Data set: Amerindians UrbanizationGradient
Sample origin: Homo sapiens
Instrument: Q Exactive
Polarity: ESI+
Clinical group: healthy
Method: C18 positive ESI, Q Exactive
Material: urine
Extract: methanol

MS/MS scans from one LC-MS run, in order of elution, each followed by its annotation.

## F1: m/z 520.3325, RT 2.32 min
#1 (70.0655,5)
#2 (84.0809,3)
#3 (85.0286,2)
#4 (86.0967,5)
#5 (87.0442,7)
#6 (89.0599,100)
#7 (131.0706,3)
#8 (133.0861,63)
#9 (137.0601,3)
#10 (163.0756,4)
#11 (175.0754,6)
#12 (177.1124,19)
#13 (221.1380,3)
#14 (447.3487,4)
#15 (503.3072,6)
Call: The ion is C22H50NO12+. Confidence 0.98.
Fragment ions: 87.0442 C4H7O2+ | 89.0599 C4H9O2+ | 133.0861 C6H13O3+ | 175.0754 C11H11O2+ | 177.1124 C8H17O4+ | 503.3072 C22H47O12+

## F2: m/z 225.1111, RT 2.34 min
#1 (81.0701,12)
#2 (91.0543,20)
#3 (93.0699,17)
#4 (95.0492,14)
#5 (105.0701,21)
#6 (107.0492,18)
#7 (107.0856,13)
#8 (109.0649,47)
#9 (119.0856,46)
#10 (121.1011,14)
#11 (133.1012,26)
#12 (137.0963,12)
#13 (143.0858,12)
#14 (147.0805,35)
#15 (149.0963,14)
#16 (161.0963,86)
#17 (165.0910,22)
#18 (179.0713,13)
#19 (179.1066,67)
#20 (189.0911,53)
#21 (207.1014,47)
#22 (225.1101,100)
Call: No annotation.

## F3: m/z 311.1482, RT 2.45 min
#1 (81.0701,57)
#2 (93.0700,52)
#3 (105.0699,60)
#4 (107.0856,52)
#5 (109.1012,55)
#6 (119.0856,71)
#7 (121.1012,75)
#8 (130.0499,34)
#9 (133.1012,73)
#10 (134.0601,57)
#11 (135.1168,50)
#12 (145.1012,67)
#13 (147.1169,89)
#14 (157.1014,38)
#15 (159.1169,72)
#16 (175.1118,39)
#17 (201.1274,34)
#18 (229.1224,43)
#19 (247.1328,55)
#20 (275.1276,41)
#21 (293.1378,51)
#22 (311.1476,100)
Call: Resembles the [M+H]+ spectrum of Verrucarol (CC1=CC2OC3CC(O)C(C)(C2(CO)CC1)C31CO1, m/z 267.1591); the precursor differs by +CO2. Formula C16H22O6, [M+H]+. The scaffold is a hypothesis.
Fragment ions: 81.0701 C6H9+ | 93.0700 C7H9+ | 105.0699 C8H9+ | 107.0856 C8H11+ | 109.1012 C8H13+ | 119.0856 C9H11+ | 121.1012 C9H13+ | 133.1012 C10H13+ | 145.1012 C11H13+ | 147.1169 C11H15+ | 157.1014 C12H13+ | 159.1169 C12H15+ | 175.1118 C12H15O+ | 201.1274 C14H17O+ | 229.1224 C15H17O2+ | 247.1328 C15H19O3+ | 275.1276 C16H19O4+ | 293.1378 C16H21O5+ | 311.1476 C16H23O6+ precursor

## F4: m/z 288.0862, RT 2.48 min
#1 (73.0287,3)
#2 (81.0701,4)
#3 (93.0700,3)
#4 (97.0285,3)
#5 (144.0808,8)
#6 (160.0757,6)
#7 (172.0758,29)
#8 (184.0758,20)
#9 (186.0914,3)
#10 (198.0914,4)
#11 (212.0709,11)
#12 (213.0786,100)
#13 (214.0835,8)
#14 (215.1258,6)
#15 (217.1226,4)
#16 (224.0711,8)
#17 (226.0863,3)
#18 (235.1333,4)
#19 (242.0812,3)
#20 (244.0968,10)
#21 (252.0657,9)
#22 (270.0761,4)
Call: Likely formula C15H13NO5 ([M+H]+, ion C15H14NO5+). Confidence 0.78.
Fragment ions: 81.0701 C6H9+ | 144.0808 C10H10N+ | 160.0757 C10H10NO+ | 172.0758 C11H10NO+ | 184.0758 C12H10NO+ | 212.0709 C13H10NO2+ | 213.0786 C13H11NO2+• | 224.0711 C14H10NO2+ | 244.0968 C14H14NO3+ | 252.0657 C15H10NO3+

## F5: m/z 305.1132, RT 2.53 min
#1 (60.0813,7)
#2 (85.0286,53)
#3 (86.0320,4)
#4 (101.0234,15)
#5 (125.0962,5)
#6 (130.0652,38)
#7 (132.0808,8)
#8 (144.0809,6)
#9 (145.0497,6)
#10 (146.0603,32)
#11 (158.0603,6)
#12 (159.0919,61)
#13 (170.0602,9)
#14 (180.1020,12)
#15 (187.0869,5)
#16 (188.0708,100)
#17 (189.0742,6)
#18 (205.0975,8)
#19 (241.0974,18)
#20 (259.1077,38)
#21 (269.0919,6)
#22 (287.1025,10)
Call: Tentative: 2-(3-carboxypropanoylamino)-3-indol-3-ylpropanoic acid (C15H16N2O5, [M+H]+), O=C(O)CCC(O)=NC(Cc1c[nH]c2ccccc12)C(=O)O, or a close isomer.
Fragment ions: 101.0234 C4H5O3+ | 130.0652 C9H8N+ | 132.0808 C9H10N+ | 144.0809 C10H10N+ | 146.0603 C9H8NO+ | 159.0919 C10H11N2+ | 170.0602 C11H8NO+ | 187.0869 C11H11N2O+ | 188.0708 C11H10NO2+ | 205.0975 C11H13N2O2+ | 241.0974 C14H13N2O2+ | 259.1077 C14H15N2O3+ | 269.0919 C15H13N2O3+ | 287.1025 C15H15N2O4+

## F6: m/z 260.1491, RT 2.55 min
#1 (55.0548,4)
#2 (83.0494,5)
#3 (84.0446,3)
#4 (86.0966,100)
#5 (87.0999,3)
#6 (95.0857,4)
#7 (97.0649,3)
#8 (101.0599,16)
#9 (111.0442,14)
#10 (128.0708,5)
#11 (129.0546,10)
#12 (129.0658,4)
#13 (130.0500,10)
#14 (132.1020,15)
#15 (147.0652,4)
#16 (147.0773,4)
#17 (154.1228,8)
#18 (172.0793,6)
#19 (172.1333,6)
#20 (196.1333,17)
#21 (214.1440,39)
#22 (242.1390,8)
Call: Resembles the [M+H]+ spectrum of 3-hydroxypentanoyl leucine (CCC(O)CC(=O)NC(CC(C)C)C(=O)O, m/z 232.1543); the precursor differs by +CO. Likely C12H21NO5, observed as [M+H]+. Treat the relationship as a lead only.
Fragment ions: 55.0548 C4H7+ | 83.0494 C5H7O+ | 86.0966 C5H12N+ | 101.0599 C5H9O2+ | 111.0442 C6H7O2+ | 128.0708 C6H10NO2+ | 129.0546 C6H9O3+ | 132.1020 C6H14NO2+ | 196.1333 C11H18NO2+ | 214.1440 C11H20NO3+ | 242.1390 C12H20NO4+

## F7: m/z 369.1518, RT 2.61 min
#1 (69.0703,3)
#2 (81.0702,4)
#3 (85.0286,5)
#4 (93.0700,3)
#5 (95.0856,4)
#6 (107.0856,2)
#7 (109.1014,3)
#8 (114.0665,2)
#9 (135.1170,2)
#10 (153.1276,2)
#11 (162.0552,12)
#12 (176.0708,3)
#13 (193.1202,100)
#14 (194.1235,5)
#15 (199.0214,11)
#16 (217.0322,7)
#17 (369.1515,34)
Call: Likely formula C16H26O8 ([M+Na]+, ion C16H26NaO8+). Confidence 0.90.
Fragment ions: 81.0702 C6H9+ | 85.0286 C4H5O2+ | 193.1202 C10H18NaO2+ | 199.0214 C6H8NaO6+ | 217.0322 C6H10NaO7+ | 369.1515 C16H26NaO8+ precursor

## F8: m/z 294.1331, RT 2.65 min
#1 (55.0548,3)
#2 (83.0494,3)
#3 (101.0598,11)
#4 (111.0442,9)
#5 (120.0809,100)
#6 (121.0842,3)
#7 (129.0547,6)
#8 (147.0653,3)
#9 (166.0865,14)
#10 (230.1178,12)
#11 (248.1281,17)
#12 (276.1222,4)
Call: Likely formula C15H19NO5 ([M+H]+, ion C15H20NO5+). Confidence 1.00.
Fragment ions: 101.0598 C5H9O2+ | 111.0442 C6H7O2+ | 120.0809 C8H10N+ | 129.0547 C6H9O3+ | 166.0865 C9H12NO2+ | 230.1178 C14H16NO2+ | 248.1281 C14H18NO3+ | 276.1222 C15H18NO4+
Ranked candidates for C15H19NO5 [M+H]+: 6-[(1-carboxy-2-phenylethyl)amino]-6-oxohexanoic acid, O=C(O)CCCCC(=O)NC(Cc1ccccc1)C(=O)O (in silico): 0.22 | something else: 0.78

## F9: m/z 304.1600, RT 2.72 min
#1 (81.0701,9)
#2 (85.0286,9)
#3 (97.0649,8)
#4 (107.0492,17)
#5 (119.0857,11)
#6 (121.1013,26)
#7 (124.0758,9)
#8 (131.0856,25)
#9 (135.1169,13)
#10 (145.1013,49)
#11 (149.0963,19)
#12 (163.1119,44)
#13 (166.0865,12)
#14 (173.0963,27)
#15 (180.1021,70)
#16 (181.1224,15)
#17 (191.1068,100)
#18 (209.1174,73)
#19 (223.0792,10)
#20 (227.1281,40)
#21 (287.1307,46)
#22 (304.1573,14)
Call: The ion is C14H26NO4S+. Confidence 0.94.
Fragment ions: 81.0701 C6H9+ | 85.0286 C4H5O2+ | 97.0649 C6H9O+ | 107.0492 C7H7O+ | 119.0857 C9H11+ | 121.1013 C9H13+ | 131.0856 C10H11+ | 135.1169 C10H15+ | 145.1013 C11H13+ | 149.0963 C10H13O+ | 163.1119 C11H15O+ | 166.0865 C9H12NO2+ | 173.0963 C12H13O+ | 180.1021 C10H14NO2+ | 181.1224 C11H17O2+ | 191.1068 C12H15O2+ | 209.1174 C12H17O3+ | 223.0792 C12H15O2S+ | 227.1281 C12H19O4+ | 287.1307 C14H23O4S+ | 304.1573 C14H26NO4S+ precursor

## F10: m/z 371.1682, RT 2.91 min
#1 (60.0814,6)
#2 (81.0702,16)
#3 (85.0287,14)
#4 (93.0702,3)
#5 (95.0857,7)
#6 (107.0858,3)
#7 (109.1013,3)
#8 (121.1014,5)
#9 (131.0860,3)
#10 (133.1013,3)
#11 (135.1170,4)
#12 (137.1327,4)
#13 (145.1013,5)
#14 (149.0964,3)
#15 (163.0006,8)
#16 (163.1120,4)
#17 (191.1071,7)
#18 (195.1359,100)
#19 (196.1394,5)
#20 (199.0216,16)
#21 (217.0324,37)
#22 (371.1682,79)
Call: Likely formula C16H28O8 ([M+Na]+, ion C16H28NaO8+). Confidence 0.93.
Fragment ions: 81.0702 C6H9+ | 85.0287 C4H5O2+ | 95.0857 C7H11+ | 121.1014 C9H13+ | 135.1170 C10H15+ | 137.1327 C10H17+ | 145.1013 C11H13+ | 163.1120 C11H15O+ | 191.1071 C12H15O2+ | 195.1359 C10H20NaO2+ | 199.0216 C6H8NaO6+ | 217.0324 C6H10NaO7+ | 371.1682 C16H28NaO8+ precursor

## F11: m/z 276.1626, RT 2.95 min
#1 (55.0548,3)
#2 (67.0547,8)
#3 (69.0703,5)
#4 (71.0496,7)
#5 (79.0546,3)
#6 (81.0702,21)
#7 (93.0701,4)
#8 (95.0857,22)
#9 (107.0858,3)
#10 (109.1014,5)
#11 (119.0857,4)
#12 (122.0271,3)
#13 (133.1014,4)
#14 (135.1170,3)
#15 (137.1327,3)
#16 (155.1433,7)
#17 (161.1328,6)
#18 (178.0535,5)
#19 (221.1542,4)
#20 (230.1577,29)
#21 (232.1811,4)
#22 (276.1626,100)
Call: Ion C13H26NO3S+; neutral C13H25NO3S, RDBE 2; structure open.
Fragment ions: 55.0548 C4H7+ | 67.0547 C5H7+ | 69.0703 C5H9+ | 71.0496 C4H7O+ | 79.0546 C6H7+ | 81.0702 C6H9+ | 93.0701 C7H9+ | 95.0857 C7H11+ | 107.0858 C8H11+ | 109.1014 C8H13+ | 119.0857 C9H11+ | 122.0271 C3H8NO2S+ | 133.1014 C10H13+ | 135.1170 C10H15+ | 137.1327 C10H17+ | 155.1433 C10H19O+ | 161.1328 C12H17+ | 178.0535 C6H12NO3S+ | 230.1577 C12H24NOS+ | 276.1626 C13H26NO3S+ precursor

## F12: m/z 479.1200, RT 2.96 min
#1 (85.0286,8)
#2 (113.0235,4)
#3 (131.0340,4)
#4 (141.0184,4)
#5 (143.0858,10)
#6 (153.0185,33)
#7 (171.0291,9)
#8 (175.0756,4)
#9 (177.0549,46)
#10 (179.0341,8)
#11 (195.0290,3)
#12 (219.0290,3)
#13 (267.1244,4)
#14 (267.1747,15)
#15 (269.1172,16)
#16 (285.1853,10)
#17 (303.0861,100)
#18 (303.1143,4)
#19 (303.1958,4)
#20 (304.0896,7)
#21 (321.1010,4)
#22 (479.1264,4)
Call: The ion is C22H23O12+. Confidence 1.00.
Fragment ions: 85.0286 C4H5O2+ | 143.0858 C11H11+ | 153.0185 C7H5O4+ | 171.0291 C7H7O5+ | 175.0756 C11H11O2+ | 177.0549 C10H9O3+ | 179.0341 C9H7O4+ | 269.1172 C17H17O3+ | 303.0861 C16H15O6+

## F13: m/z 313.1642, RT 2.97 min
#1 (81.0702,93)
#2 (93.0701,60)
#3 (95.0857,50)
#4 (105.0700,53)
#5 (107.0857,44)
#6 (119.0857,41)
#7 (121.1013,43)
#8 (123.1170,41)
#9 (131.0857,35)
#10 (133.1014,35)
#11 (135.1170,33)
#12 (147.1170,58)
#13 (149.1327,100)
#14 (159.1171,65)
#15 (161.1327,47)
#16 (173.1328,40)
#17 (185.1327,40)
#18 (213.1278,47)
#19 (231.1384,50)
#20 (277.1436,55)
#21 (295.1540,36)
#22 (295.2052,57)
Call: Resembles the [M+H]+ spectrum of Verrucarol (CC1=CC2OC3CC(O)C(C)(C2(CO)CC1)C31CO1, m/z 267.1591); the precursor differs by +CH2O2. So [M+H]+ of C16H24O6. Treat the relationship as a lead only.
Fragment ions: 81.0702 C6H9+ | 93.0701 C7H9+ | 95.0857 C7H11+ | 105.0700 C8H9+ | 107.0857 C8H11+ | 119.0857 C9H11+ | 121.1013 C9H13+ | 131.0857 C10H11+ | 133.1014 C10H13+ | 147.1170 C11H15+ | 149.1327 C11H17+ | 159.1171 C12H15+ | 161.1327 C12H17+ | 185.1327 C14H17+ | 213.1278 C15H17O+ | 231.1384 C15H19O2+ | 277.1436 C16H21O4+ | 295.1540 C16H23O5+

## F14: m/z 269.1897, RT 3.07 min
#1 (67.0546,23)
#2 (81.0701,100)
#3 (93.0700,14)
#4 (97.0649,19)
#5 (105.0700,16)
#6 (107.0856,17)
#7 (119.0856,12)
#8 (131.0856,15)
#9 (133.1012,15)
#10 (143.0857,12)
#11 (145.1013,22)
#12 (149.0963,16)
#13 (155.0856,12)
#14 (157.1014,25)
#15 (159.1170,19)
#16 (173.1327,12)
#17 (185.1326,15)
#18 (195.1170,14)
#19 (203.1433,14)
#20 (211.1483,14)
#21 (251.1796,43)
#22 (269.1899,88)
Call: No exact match. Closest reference: Dehydroepiandrosterone, CC12CCC3C(CC=C4CC(O)CCC43C)C1CCC2=O ([M+H-H2O]+ 271.2056), shifted by -2.0157 (-H2). Ion formula C19H25O+. The link is tentative.
Fragment ions: 67.0546 C5H7+ | 81.0701 C6H9+ | 93.0700 C7H9+ | 97.0649 C6H9O+ | 105.0700 C8H9+ | 107.0856 C8H11+ | 119.0856 C9H11+ | 131.0856 C10H11+ | 133.1012 C10H13+ | 143.0857 C11H11+ | 145.1013 C11H13+ | 155.0856 C12H11+ | 157.1014 C12H13+ | 159.1170 C12H15+ | 173.1327 C13H17+ | 185.1326 C14H17+ | 195.1170 C15H15+ | 211.1483 C16H19+ | 251.1796 C19H23+ | 269.1899 C19H25O+ precursor

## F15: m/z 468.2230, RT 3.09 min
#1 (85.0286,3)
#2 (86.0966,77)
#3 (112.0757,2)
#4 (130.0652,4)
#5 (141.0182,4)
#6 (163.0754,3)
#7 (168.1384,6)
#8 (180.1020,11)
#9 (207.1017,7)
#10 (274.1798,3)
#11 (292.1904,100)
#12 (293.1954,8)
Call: Likely formula C23H33NO9 ([M+H]+, ion C23H34NO9+). Confidence 0.94.
Fragment ions: 86.0966 C5H12N+ | 168.1384 C10H18NO+ | 180.1020 C10H14NO2+ | 207.1017 C12H15O3+ | 292.1904 C17H26NO3+
Ranked candidates for C23H33NO9 [M+H]+: COc1cc(CCCCC(=O)N2CCCCC2)ccc1OC1OC(C(=O)O)C(O)C(O)C1O (in silico): 0.22 | something else: 0.78

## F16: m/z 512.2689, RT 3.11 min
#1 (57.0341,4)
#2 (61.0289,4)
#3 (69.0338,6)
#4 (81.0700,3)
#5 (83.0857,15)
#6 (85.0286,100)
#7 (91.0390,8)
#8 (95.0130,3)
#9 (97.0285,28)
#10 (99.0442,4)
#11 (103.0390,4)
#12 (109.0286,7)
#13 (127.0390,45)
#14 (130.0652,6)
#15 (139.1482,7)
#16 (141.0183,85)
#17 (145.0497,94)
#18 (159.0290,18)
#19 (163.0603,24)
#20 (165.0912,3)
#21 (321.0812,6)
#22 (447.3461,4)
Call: Likely formula C22H38O12 ([M+NH4]+, ion C22H42NO12+). Confidence 0.99.
Fragment ions: 57.0341 C3H5O+ | 61.0289 C2H5O2+ | 69.0338 C4H5O+ | 83.0857 C6H11+ | 85.0286 C4H5O2+ | 91.0390 C3H7O3+ | 97.0285 C5H5O2+ | 99.0442 C5H7O2+ | 109.0286 C6H5O2+ | 127.0390 C6H7O3+ | 139.1482 C10H19+ | 141.0183 C6H5O4+ | 145.0497 C6H9O4+ | 159.0290 C6H7O5+ | 163.0603 C6H11O5+

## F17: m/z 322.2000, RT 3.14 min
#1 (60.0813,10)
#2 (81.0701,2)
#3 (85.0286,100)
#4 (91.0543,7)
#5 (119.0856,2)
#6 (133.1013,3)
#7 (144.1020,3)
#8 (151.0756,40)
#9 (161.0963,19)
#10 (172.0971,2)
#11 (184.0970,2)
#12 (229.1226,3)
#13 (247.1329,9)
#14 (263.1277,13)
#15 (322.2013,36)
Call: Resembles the [M+H]+ spectrum of CAR 5:0 (m/z 246.1700); the precursor differs by +C6H4. That gives C18H27NO4 ([M+H]+). Treat the relationship as a lead only.
Fragment ions: 60.0813 C3H10N+ | 85.0286 C4H5O2+ | 133.1013 C10H13+ | 144.1020 C7H14NO2+ | 161.0963 C11H13O+ | 263.1277 C15H19O4+ | 322.2013 C18H28NO4+ precursor

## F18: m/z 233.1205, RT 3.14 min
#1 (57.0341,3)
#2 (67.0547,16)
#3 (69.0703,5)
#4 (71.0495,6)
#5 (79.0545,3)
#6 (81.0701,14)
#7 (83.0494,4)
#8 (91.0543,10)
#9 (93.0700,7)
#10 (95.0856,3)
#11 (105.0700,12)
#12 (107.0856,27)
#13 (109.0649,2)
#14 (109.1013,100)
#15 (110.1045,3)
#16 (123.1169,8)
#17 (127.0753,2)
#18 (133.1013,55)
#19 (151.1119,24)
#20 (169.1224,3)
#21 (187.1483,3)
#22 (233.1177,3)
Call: Precursor ion composition C11H21O3S+; no structure assigned.
Fragment ions: 67.0547 C5H7+ | 69.0703 C5H9+ | 71.0495 C4H7O+ | 81.0701 C6H9+ | 83.0494 C5H7O+ | 91.0543 C7H7+ | 93.0700 C7H9+ | 105.0700 C8H9+ | 107.0856 C8H11+ | 109.1013 C8H13+ | 123.1169 C9H15+ | 133.1013 C10H13+ | 151.1119 C10H15O+

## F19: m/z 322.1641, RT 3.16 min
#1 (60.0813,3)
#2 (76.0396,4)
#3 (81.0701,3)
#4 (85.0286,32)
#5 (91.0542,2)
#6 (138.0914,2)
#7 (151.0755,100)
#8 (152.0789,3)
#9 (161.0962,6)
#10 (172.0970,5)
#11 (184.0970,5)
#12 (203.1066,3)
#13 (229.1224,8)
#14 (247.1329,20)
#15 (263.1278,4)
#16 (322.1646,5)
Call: The ion is C17H24NO5+. Confidence 1.00.
Fragment ions: 85.0286 C4H5O2+ | 151.0755 C9H11O2+ | 161.0962 C11H13O+ | 172.0970 C8H14NO3+ | 184.0970 C9H14NO3+ | 229.1224 C15H17O2+ | 247.1329 C15H19O3+ | 263.1278 C15H19O4+ | 322.1646 C17H24NO5+ precursor

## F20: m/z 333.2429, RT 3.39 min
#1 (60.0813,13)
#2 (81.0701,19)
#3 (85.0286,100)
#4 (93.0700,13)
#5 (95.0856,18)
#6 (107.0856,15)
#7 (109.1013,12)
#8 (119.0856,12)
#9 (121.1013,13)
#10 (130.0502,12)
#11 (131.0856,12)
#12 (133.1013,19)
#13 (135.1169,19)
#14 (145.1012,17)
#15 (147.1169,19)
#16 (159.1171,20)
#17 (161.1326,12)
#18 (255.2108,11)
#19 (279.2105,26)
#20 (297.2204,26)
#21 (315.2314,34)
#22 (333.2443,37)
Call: The ion is C21H33O3+. Confidence 1.00.
Fragment ions: 81.0701 C6H9+ | 85.0286 C4H5O2+ | 93.0700 C7H9+ | 95.0856 C7H11+ | 107.0856 C8H11+ | 109.1013 C8H13+ | 119.0856 C9H11+ | 121.1013 C9H13+ | 131.0856 C10H11+ | 133.1013 C10H13+ | 135.1169 C10H15+ | 145.1012 C11H13+ | 147.1169 C11H15+ | 159.1171 C12H15+ | 161.1326 C12H17+ | 255.2108 C19H27+ | 279.2105 C21H27+ | 297.2204 C21H29O+ | 315.2314 C21H31O2+ | 333.2443 C21H33O3+ precursor
